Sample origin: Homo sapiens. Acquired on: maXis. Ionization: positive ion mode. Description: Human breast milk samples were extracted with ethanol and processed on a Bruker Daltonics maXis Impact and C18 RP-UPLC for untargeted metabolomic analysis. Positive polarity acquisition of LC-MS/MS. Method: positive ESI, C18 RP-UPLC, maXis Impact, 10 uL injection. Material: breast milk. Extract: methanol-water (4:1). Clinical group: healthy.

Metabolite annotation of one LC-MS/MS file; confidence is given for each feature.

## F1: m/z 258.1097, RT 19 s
125.001 100 C2H6O4P+ (loss of C6H15NO2)
184.074 76 C5H15NO4P+ phosphocholine head group
104.108 53 C5H14NO+ choline
98.985 21 H4O4P+ (loss of C8H17NO2)
86.099 10
166.062 7 C5H13NO3P+ (loss of C3H8O3)
185.077 7
143.011 3
126.004 3
105.112 2
258.108 2 precursor
117.000 2
97.029 2
128.045 2
240.106 1
167.061 1
127.000 1
97.079 1
What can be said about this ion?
Level 2: Glycero-3-phosphocholine | C8H20NO6P | [M+H]+ | [N+](C)(C)(C)CCOP(=O)([O-])OCC(O)CO. Compound class: Glycerophospholipids.

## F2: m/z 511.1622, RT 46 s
365.106 100 C12H22NaO11+ (loss of C6H10O4)
511.163 99 precursor
279.038 20
261.032 10
321.055 7
138.052 7
437.061 6
419.076 6
255.061 6
191.020 5 C6H7O7+
283.068 5 C9H15O10+
217.040 5
204.082 5
298.022 5
362.104 5
203.003 4 C3H7O10+
277.013 4
331.094 4
259.981 4
272.065 4
127.038 4 C6H7O3+
213.008 4
182.034 4
366.106 4
353.098 4
435.128 4
185.098 4
156.058 4
347.102 3
210.973 3
What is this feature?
C18H32NaO15+; most likely C18H32O15 as [M+Na]+. No structure assigned. (p = 0.94).
Possible structures for C18H32O15 [M+Na]+ (probability): CC1OC(OC2C(O)C(CO)OC(O)C2OC2OC(CO)C(O)C(O)C2O)C(O)C(O)C1O, p=0.06 | Glycan 3-Fucosyllactose, CC1OC(OC2C(O)C(O)OC(CO)C2OC2OC(CO)C(O)C(O)C2O)C(O)C(O)C1O, p=0.04 | alpha-Fucp-(1->2)-Galp-(1->3)-Glcp, CC1OC(OC2C(OC3C(O)C(O)OC(CO)C3O)OC(CO)C(O)C2O)C(O)C(O)C1O, p=0.04 | CC1OC(OC2C(OC3C(O)OC(CO)C(O)C3O)OC(CO)C(O)C2O)C(O)C(O)C1O, p=0.04 | alpha-Fucp-(1->3)-Galp-(1->6)-Galp, CC1OC(OC2C(O)C(CO)OC(OCC3OC(O)C(O)C(O)C3O)C2O)C(O)C(O)C1O, p=0.04 | other, p=0.78

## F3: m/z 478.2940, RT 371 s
337.272 100 C21H37O3+ (loss of C2H8NO4P)
338.276 21
321.157 17
107.089 14
167.021 13 C7H5NO4+•
161.132 7 C12H17+
303.147 7
151.147 6
322.170 6
163.153 6
339.276 6
95.087 5
137.154 5
179.002 5
116.985 5
286.977 4
280.006 4
131.003 4
309.177 4
279.077 4
136.060 4
354.113 4
316.187 4
109.110 4
147.114 4
165.127 4
263.100 3
133.100 3
213.017 3
375.140 3
165.160 3
276.949 3
135.110 3
90.968 3
Best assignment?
Level 3: LPE 18:2 | C23H44NO7P | [M+H]+.

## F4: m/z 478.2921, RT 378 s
337.274 100 C21H37O3+ (loss of C2H8NO4P)
306.279 28 C20H36NO+ (loss of C3H9O6P)
338.272 14
137.134 7 C10H17+
173.020 7
339.287 6
216.062 6
95.090 5
307.286 4
97.105 4
161.129 4
191.040 4
93.070 3
179.184 3
189.163 3
352.127 3
194.165 3
223.909 3
122.105 3
367.167 3
163.146 3
302.099 3
229.122 3
243.215 3
82.076 3
196.166 3
215.060 2
317.051 2
218.042 2
375.125 2
133.103 2
331.170 2
155.142 2
308.294 2
396.454 2
163.117 2
Which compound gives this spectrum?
Lipid: LPE 18:2 (C23H44NO7P, [M+H]+). The chain is known only by its carbons and double bonds.

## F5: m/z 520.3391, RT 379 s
184.073 100 C5H15NO4P+
104.109 15
520.340 13 precursor
125.000 7 C2H6O4P+
185.076 5
337.270 5
86.098 3
502.337 3
258.112 3
350.280 1
503.340 1
181.030 1
Annotation?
Level 3: LPC 18:2 | C26H50NO7P | [M+H]+.

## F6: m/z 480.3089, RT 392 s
339.289 100 C21H39O3+ (loss of C2H8NO4P)
340.290 15
341.296 11
111.115 6
239.131 6
415.135 6
247.237 5
121.099 5
337.269 5
308.296 5 C20H38NO+ (loss of C3H9O6P)
149.128 4
199.028 4
339.220 4
107.086 4
354.235 3
265.253 3
403.086 3
95.084 3
83.085 3
256.988 3
399.164 3
275.149 3
257.135 3
413.214 3
309.296 3
443.017 3
136.125 3
219.056 3
338.277 3
430.966 3
205.001 3
179.182 3
191.178 3
261.144 3
127.112 3
311.029 2
Identity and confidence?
Lipid: LPE 18:1 (C23H46NO7P, [M+H]+).

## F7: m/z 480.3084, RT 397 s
339.288 100 C21H39O3+ (loss of C2H8NO4P)
340.292 22
308.294 12 C20H38NO+ (loss of C3H9O6P)
155.010 4 C3H8O5P+
265.252 3
173.022 3
109.101 2
135.114 2
111.118 2
309.294 2
98.988 2
125.099 2
149.133 2
142.024 2
97.101 2
341.298 2
205.199 1
339.855 1
213.039 1
107.085 1
124.015 1
344.864 1
247.292 1
121.108 1
303.048 1
95.085 1
83.086 1
296.089 1
Identity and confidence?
Level 3: LPE 18:1 | C23H46NO7P | [M+H]+.

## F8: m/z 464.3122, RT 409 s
292.299 100 C20H38N+ (loss of C3H9O6P)
293.301 24
310.311 22 C20H40NO+ (loss of C3H7O5P)
311.315 11
390.279 8 C20H41NO4P+ (loss of C3H6O2)
263.142 5 C12H24O4P+
307.090 5
171.926 5
210.218 5
228.978 5
411.199 5
184.966 5
255.995 5
381.130 5
419.004 5
287.162 5 C11H28O6P+ (loss of C12H19N)
142.027 4 C2H9NO4P+
300.952 4
133.966 4
217.043 4
367.192 4
227.014 4
445.248 4
272.961 4
Annotation?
C23H47NO6P+; most likely C23H46NO6P as [M+H]+. No structure assigned. Class: Glycerophospholipids. (p = 0.93).
Possible structures for C23H46NO6P [M+H]+ (probability): CCCCCC=CCC=CCCCCCCCCNCCOP(=O)(O)OCC(O)CO (in silico), p=0.14 | other, p=0.86

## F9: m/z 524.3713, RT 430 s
184.073 100 C5H15NO4P+
104.107 12 C5H14NO+
524.371 11 precursor
341.305 11 C21H41O3+ (loss of C5H14NO4P)
185.074 8
125.001 5 C2H6O4P+
506.356 4
86.097 3
507.362 3
342.307 2
258.111 2
301.173 2
184.112 2
240.100 2
465.234 1
166.061 1
283.157 1
354.301 1
173.019 1
299.132 1
What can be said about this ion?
Level 3: LPC 18:0 | C26H54NO7P | [M+H]+.

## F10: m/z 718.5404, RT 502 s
577.519 100 C37H69O4+ (loss of C2H8NO4P)
184.073 61 C5H15NO4P+
578.526 42 C33H73NO4P+ (loss of C6H4O4)
579.527 14
339.288 9 C21H39O3+
95.087 7
85.113 7
239.245 6
459.110 5
502.331 5 C26H49NO6P+
125.002 5
265.259 5
125.131 5
104.104 5
192.855 5
535.313 5
337.106 4
261.953 4
629.266 4
242.299 4
406.756 4
190.973 4 C5H4O6P+
85.102 4
185.077 4
318.137 4
599.278 4
Annotation?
Ion formula C39H77NO8P+; adduct and structure open. Class: Glycerophospholipids. (p = 1.00)

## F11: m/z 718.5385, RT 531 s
577.522 100 C37H69O4+ (loss of C2H8NO4P)
578.525 76 C33H73NO4P+ (loss of C6H4O4)
184.072 71 C5H15NO4P+
265.260 15
579.531 11
313.277 10 C22H35N+•
282.281 10 C18H36NO+
339.288 8 C21H39O3+
575.498 8
535.439 8 C33H59O5+ (loss of C6H18NO3P)
266.262 8
338.273 7
259.172 7
151.150 6
715.576 6
283.175 6
191.127 6 C9H19O4+
93.073 6
240.256 6
138.146 6
464.393 6
307.184 6
109.106 6
239.234 5
163.155 5
186.080 5
225.125 5 C9H22O4P+
507.202 5
351.736 5
597.200 5
580.568 5 C37H74NO3+ (loss of C2H3O5P)
210.872 5
546.327 5
135.123 5
140.146 5
247.239 5
What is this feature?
Ion formula C39H77NO8P+; adduct and structure open. Class: Glycerophospholipids. (p = 1.00)

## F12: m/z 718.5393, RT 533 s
577.518 100 C37H69O4+ (loss of C2H8NO4P)
578.522 67
184.073 59 C5H15NO4P+
579.540 27
265.252 21 C18H33O+
283.279 10
603.528 9
305.129 9 C17H22O3P+
185.075 8
576.502 8 C36H66NO4+ (loss of C3H11O4P)
535.437 7 C33H59O5+ (loss of C6H18NO3P)
503.318 7
112.125 7
123.115 6
339.291 6 C21H39O3+
308.296 6 C20H38NO+
504.196 6
338.284 6
135.125 6
240.237 6
177.115 6
161.045 6 C6H9O5+
237.220 6
173.131 5
340.294 5
402.226 5 C16H37NO8P+
111.081 5 C7H11O+
462.862 5
503.502 5
576.558 5
125.001 5
265.146 5
314.279 5
95.085 5
299.329 5
193.121 5
What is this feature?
Ion formula C39H77NO8P+; adduct and structure open. Class: Glycerophospholipids. (p = 0.98)

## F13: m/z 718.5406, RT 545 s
577.521 100 C37H69O4+ (loss of C2H8NO4P)
184.074 71 C5H15NO4P+
575.506 47 C37H67O4+ (loss of C2H10NO4P)
579.528 23
576.508 21
578.526 19
282.283 13
376.065 7
239.238 7 C16H31O+
313.276 6 C19H37O3+
119.090 6
523.472 6 C33H63O4+ (loss of C6H14NO4P)
99.085 6
575.592 5
715.492 5
478.323 5
577.600 5
151.152 5
177.112 5
455.304 5
184.119 5
580.524 5
332.200 5
153.124 5
247.258 5
286.245 5
309.212 4
577.345 4
393.235 4
337.102 4
135.118 4
574.526 4
320.233 4
What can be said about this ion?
Ion formula C39H77NO8P+; adduct and structure open. Class: Glycerophospholipids. (p = 0.99)

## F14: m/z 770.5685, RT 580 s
629.553 100 C41H73O4+ (loss of C2H8NO4P)
630.552 69
184.075 51 C5H15NO4P+
631.564 41 C41H75O4+ (loss of C2H6NO4P)
267.275 17
628.535 15
626.518 11 C40H68NO4+ (loss of C3H13O4P)
627.524 9
120.968 9 C2H2O4P+
135.117 9 C10H15+
332.289 9
266.251 8
363.287 8
185.075 8
712.832 7
291.267 7 C20H35O+
93.073 7
141.171 6
453.193 6
265.297 6
292.094 6 C11H19NO6P+
161.115 6
475.281 6 C24H44O7P+
327.262 6
164.004 6
265.258 6
361.273 6 C23H37O3+
131.083 5
231.163 5
245.032 5
577.526 5
611.504 5
147.113 5
310.352 5
239.230 5
Identity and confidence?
Ion formula C43H81NO8P+; adduct and structure open. Class: Glycerophospholipids. (p = 0.99)

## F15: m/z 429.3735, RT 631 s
165.092 100 C10H13O2+
177.091 18 C11H13O2+
191.107 17 C12H15O2+
205.123 17 C13H17O2+
163.113 13 C11H15O+
164.084 10 C10H12O2+•
166.096 9
149.096 9 C10H13O+
429.372 7 precursor
137.096 7 C9H13O+
175.113 6 C12H15O+
135.081 5 C9H11O+
219.137 5 C14H19O2+
203.108 4
201.129 3
204.115 3
159.117 3
177.125 3
233.157 3
161.098 3
189.126 3
150.099 2
133.101 2
187.111 2
139.077 2
173.095 2
303.233 2
164.113 2
191.143 2
109.103 2
162.067 2
179.106 2
247.169 2
136.090 2
151.075 2
192.111 2
What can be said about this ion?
Ion formula C29H49O2+; adduct and structure open. Class: Prenol lipids. (p = 0.98).
Possible structures for C29H48O2 [M+H]+ (probability): Cc1c(C)c2c(c(C)c1O)CCC(C)(C=CCC(C)CCCC(C)CCCC(C)C)O2, p=0.26 | other, p=0.74
